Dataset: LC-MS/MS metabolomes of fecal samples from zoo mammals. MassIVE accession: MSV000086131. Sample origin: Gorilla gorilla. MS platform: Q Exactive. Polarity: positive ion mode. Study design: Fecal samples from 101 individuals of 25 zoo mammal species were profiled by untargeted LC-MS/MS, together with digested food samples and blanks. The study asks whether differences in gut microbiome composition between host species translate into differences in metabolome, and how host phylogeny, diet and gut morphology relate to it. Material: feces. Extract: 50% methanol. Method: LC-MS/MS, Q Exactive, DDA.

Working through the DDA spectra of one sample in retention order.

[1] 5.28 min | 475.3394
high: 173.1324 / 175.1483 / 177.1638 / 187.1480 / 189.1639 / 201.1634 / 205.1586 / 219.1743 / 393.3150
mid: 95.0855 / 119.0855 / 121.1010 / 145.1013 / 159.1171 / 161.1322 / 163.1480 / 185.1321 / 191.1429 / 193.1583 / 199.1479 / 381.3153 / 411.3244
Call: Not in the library, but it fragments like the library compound (CC1CCC2(C(=O)O)CCC3(C)C(=CCC4C5(C)C(O)C(O)C(O)C(C)(C)C5CCC43C)C2C1(C)O) offset by -30.0106 = -CH2O. 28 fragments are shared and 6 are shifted. Formula C29H46O5, [M+H]+. The formula is firmer than the structure.
Peak formulas, by exact mass: 411.3244: C28H43O2+ (CH2O2 + H2O lost) | 393.3150: C28H41O+ (CH6O4 lost) | 219.1743: C15H23O+ | 205.1586: C14H21O+ | 201.1634: C15H21+ | 199.1479: C15H19+ | 193.1583: C13H21O+ | 191.1429: C13H19O+ | 189.1639: C14H21+ | 187.1480: C14H19+ | 185.1321: C14H17+ | 175.1483: C13H19+ | 173.1324: C13H17+ | 163.1480: C12H19+ | 161.1322: C12H17+ | 159.1171: C12H15+ | 145.1013: C11H13+ | 121.1010: C9H13+ | 119.0855: C9H11+ | 95.0855: C7H11+

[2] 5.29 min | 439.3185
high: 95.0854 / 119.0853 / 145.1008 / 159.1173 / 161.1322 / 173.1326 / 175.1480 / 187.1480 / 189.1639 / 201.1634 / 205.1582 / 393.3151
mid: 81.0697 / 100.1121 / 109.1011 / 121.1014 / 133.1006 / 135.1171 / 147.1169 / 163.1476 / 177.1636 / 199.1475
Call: Composition C29H43O3+; not identified further. Confidence 1.00.
Peak formulas, by exact mass: 393.3151: C28H41O+ (CH2O2 lost) | 205.1582: C14H21O+ | 201.1634: C15H21+ | 199.1475: C15H19+ | 189.1639: C14H21+ | 187.1480: C14H19+ | 177.1636: C13H21+ | 175.1480: C13H19+ | 173.1326: C13H17+ | 163.1476: C12H19+ | 161.1322: C12H17+ | 159.1173: C12H15+ | 147.1169: C11H15+ | 145.1008: C11H13+ | 135.1171: C10H15+ | 133.1006: C10H13+ | 121.1014: C9H13+ | 119.0853: C9H11+ | 109.1011: C8H13+ | 95.0854: C7H11+ | 81.0697: C6H9+

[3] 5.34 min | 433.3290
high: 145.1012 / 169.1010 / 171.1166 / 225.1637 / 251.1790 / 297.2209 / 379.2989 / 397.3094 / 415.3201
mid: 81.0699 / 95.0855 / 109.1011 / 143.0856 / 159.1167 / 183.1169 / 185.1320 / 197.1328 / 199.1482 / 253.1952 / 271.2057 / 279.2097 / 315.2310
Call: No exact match. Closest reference: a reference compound, CC(CO)C(O)CCC(C)C1CCC2C3C(O)CC4CC(O)CCC4(C)C3CC(O)C12C ([M+H-H2O]+ 435.3469), shifted by -2.0157 (-H2). (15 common, 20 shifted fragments) Ion formula C27H45O4+. The formula is firmer than the structure.
Peak formulas, by exact mass: 397.3094: C27H41O2+ (2 H2O lost) | 379.2989: C27H39O+ (3 H2O lost) | 271.2057: C19H27O+ (C8H18O3 lost) | 225.1637: C17H21+ | 199.1482: C15H19+ | 197.1328: C15H17+ | 185.1320: C14H17+ | 183.1169: C14H15+ | 171.1166: C13H15+ | 169.1010: C13H13+ | 159.1167: C12H15+ | 145.1012: C11H13+ | 143.0856: C11H11+ | 109.1011: C8H13+

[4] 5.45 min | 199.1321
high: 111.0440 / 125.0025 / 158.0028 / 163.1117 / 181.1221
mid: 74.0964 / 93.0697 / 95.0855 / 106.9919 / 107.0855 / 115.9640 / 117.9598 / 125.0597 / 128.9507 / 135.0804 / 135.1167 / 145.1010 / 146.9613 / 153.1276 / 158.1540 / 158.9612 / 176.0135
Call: C11H19O3+; most likely C11H18O3 as [M+H]+. No structure assigned. Confidence 0.92.
Peak formulas, by exact mass: 181.1221: C11H17O2+ (H2O lost) | 163.1117: C11H15O+ (2 H2O lost) | 153.1276: C10H17O+ (CH2O2 lost) | 145.1010: C11H13+ (3 H2O lost) | 135.1167: C10H15+ (CH2O2 + H2O lost) | 135.0804: C9H11O+ (C2H8O2 lost) | 125.0597: C7H9O2+ (C4H10O lost) | 111.0440: C6H7O2+ (C5H12O lost) | 107.0855: C8H11+ (C3H8O3 lost) | 95.0855: C7H11+ (C4H8O3 lost) | 93.0697: C7H9+ (C4H10O3 lost)

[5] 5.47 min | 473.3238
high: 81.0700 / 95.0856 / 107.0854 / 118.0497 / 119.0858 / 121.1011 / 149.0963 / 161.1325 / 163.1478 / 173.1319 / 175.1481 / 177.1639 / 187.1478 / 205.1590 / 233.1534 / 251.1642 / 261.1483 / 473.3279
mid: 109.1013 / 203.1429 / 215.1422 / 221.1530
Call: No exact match. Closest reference: a known compound, C=C(C)C1CCC2(C(=O)O)CCC3(C)C(CCC4C5(C)CCC(=O)C(C)(C)C5C(O)CC43C)C12 ([M+H]+ 471.3469), shifted by +1.9793 (+O -CH2). (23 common, 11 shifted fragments) Ion C29H45O5+, neutral C29H44O5. The link is tentative.
Peak formulas, by exact mass: 473.3279: precursor | 233.1534: C15H21O2+ | 221.1530: C14H21O2+ | 215.1422: C15H19O+ | 205.1590: C14H21O+ | 203.1429: C14H19O+ | 187.1478: C14H19+ | 177.1639: C13H21+ | 175.1481: C13H19+ | 173.1319: C13H17+ | 163.1478: C12H19+ | 161.1325: C12H17+ | 149.0963: C10H13O+ | 121.1011: C9H13+ | 119.0858: C9H11+ | 109.1013: C8H13+ | 107.0854: C8H11+ | 95.0856: C7H11+ | 81.0700: C6H9+

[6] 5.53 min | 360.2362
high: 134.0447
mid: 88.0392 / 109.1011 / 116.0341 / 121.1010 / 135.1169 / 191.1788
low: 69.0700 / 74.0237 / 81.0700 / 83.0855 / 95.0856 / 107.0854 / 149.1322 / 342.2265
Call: C18H34NO6+; most likely C18H33NO6 as [M+H]+. No structure assigned. Class: Carboxylic acids and derivatives. Confidence 1.00.
Chance of each structure for C18H33NO6 [M+H]+: CCCCCC(O)CCCCCCCC(=O)NC(CC(=O)O)C(=O)O (in silico) (0.05) | 3-hydroxytetradecanoyl aspartic acid, CCCCCCCCCCCC(O)CC(=O)NC(CC(=O)O)C(=O)O (in silico) (0.03) | something else (0.92)
Peak formulas, by exact mass: 191.1788: C14H23+ (C4H11NO6 lost) | 135.1169: C10H15+ | 134.0447: C4H8NO4+ | 121.1010: C9H13+ | 116.0341: C4H6NO3+ | 109.1011: C8H13+ | 95.0856: C7H11+ | 88.0392: C3H6NO2+

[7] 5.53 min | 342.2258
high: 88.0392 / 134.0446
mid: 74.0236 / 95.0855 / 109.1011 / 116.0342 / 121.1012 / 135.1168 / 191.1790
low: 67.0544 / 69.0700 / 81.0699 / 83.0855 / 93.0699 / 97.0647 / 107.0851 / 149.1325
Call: C18H32NO5+; most likely C18H31NO5 as [M+H]+. No structure assigned. Class: Carboxylic acids and derivatives. Confidence 0.96.
Peak formulas, by exact mass: 191.1790: C14H23+ (C4H9NO5 lost) | 135.1168: C10H15+ | 134.0446: C4H8NO4+ | 121.1012: C9H13+ | 116.0342: C4H6NO3+ | 109.1011: C8H13+ | 107.0851: C8H11+ | 95.0855: C7H11+ | 88.0392: C3H6NO2+ | 81.0699: C6H9+ | 74.0236: C2H4NO2+ | 69.0700: C5H9+

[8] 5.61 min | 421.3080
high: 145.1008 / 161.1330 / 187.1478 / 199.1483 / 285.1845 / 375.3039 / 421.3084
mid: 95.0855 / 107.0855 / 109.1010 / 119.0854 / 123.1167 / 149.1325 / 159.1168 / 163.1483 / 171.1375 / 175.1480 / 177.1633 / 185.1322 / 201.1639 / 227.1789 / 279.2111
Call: Composition C29H41O2+; not identified further. Confidence 1.00.
Peak formulas, by exact mass: 421.3084: precursor | 375.3039: C28H39+ (CH2O2 lost) | 285.1845: C19H25O2+ (C10H16 lost) | 279.2111: C21H27+ (C8H14O2 lost) | 227.1789: C17H23+ (C12H18O2 lost) | 201.1639: C15H21+ | 199.1483: C15H19+ | 187.1478: C14H19+ | 185.1322: C14H17+ | 177.1633: C13H21+ | 175.1480: C13H19+ | 171.1375: C10H19O2+ | 163.1483: C12H19+ | 161.1330: C12H17+ | 159.1168: C12H15+ | 149.1325: C11H17+ | 145.1008: C11H13+ | 123.1167: C9H15+ | 119.0854: C9H11+ | 109.1010: C8H13+ | 107.0855: C8H11+ | 95.0855: C7H11+

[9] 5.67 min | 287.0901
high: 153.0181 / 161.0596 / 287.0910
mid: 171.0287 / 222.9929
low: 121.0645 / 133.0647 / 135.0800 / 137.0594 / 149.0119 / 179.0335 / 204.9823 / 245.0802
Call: Putatively isosakuranetin (C16H14O5, [M+H]+): COc1ccc(C2CC(=O)c3c(O)cc(O)cc3O2)cc1. Compound class: Flavonoids.
Peak formulas, by exact mass: 287.0910: precursor | 179.0335: C9H7O4+ (C7H8O lost) | 171.0287: C7H7O5+ (C9H8 lost) | 161.0596: C10H9O2+ (C6H6O3 lost) | 153.0181: C7H5O4+ (C9H10O lost) | 137.0594: C8H9O2+ (C8H6O3 lost) | 135.0800: C9H11O+ (C7H4O4 lost) | 133.0647: C9H9O+ (C7H6O4 lost) | 121.0645: C8H9O+ (C8H6O4 lost)

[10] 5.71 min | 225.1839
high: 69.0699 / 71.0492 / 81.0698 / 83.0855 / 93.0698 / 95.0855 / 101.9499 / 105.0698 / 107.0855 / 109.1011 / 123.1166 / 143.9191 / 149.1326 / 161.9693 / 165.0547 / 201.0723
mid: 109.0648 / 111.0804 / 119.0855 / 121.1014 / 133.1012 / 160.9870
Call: Composition C14H25O2+; not identified further. Confidence 0.99.
Peak formulas, by exact mass: 149.1326: C11H17+ (C3H8O2 lost) | 123.1166: C9H15+ (C5H10O2 lost) | 121.1014: C9H13+ (C5H12O2 lost) | 119.0855: C9H11+ (C5H14O2 lost) | 111.0804: C7H11O+ (C7H14O lost) | 109.1011: C8H13+ (C6H12O2 lost) | 109.0648: C7H9O+ (C7H16O lost) | 107.0855: C8H11+ (C6H14O2 lost) | 105.0698: C8H9+ (C6H16O2 lost) | 95.0855: C7H11+ (C7H14O2 lost) | 93.0698: C7H9+ (C7H16O2 lost) | 83.0855: C6H11+ (C8H14O2 lost) | 81.0698: C6H9+ (C8H16O2 lost) | 71.0492: C4H7O+ (C10H18O lost) | 69.0699: C5H9+ (C9H16O2 lost)

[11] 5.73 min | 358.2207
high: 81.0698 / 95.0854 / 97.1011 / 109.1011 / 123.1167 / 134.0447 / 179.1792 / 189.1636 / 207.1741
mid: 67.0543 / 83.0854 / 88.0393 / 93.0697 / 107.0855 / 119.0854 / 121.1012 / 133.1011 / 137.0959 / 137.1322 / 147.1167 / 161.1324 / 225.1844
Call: C18H32NO6+; most likely C18H31NO6 as [M+H]+. No structure assigned. Class: Carboxylic acids and derivatives. Confidence 0.95.
Peak formulas, by exact mass: 225.1844: C14H25O2+ (C4H7NO4 lost) | 207.1741: C14H23O+ (C4H9NO5 lost) | 189.1636: C14H21+ (C4H11NO6 lost) | 179.1792: C13H23+ (C5H9NO6 lost) | 161.1324: C12H17+ (C6H15NO6 lost) | 147.1167: C11H15+ | 137.1322: C10H17+ | 137.0959: C9H13O+ | 134.0447: C4H8NO4+ | 133.1011: C10H13+ | 123.1167: C9H15+ | 121.1012: C9H13+ | 119.0854: C9H11+ | 109.1011: C8H13+ | 107.0855: C8H11+ | 97.1011: C7H13+ | 95.0854: C7H11+ | 93.0697: C7H9+ | 88.0393: C3H6NO2+ | 83.0854: C6H11+ | 81.0698: C6H9+ | 67.0543: C5H7+

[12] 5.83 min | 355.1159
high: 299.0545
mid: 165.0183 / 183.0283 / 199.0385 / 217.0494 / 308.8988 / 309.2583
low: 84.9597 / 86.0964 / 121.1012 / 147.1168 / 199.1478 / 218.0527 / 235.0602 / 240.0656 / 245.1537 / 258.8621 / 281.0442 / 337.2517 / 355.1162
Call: C20H19O6+; most likely C20H18O6 as [M+H]+. No structure assigned. Confidence 0.91.
Peak formulas, by exact mass: 355.1162: precursor | 299.0545: C16H11O6+ (C4H8 lost) | 281.0442: C16H9O5+ (C4H10O lost) | 217.0494: C12H9O4+ (C8H10O2 lost) | 199.0385: C12H7O3+ (C8H12O3 lost) | 183.0283: C8H7O5+ (C12H12O lost) | 165.0183: C8H5O4+ (C12H14O2 lost)
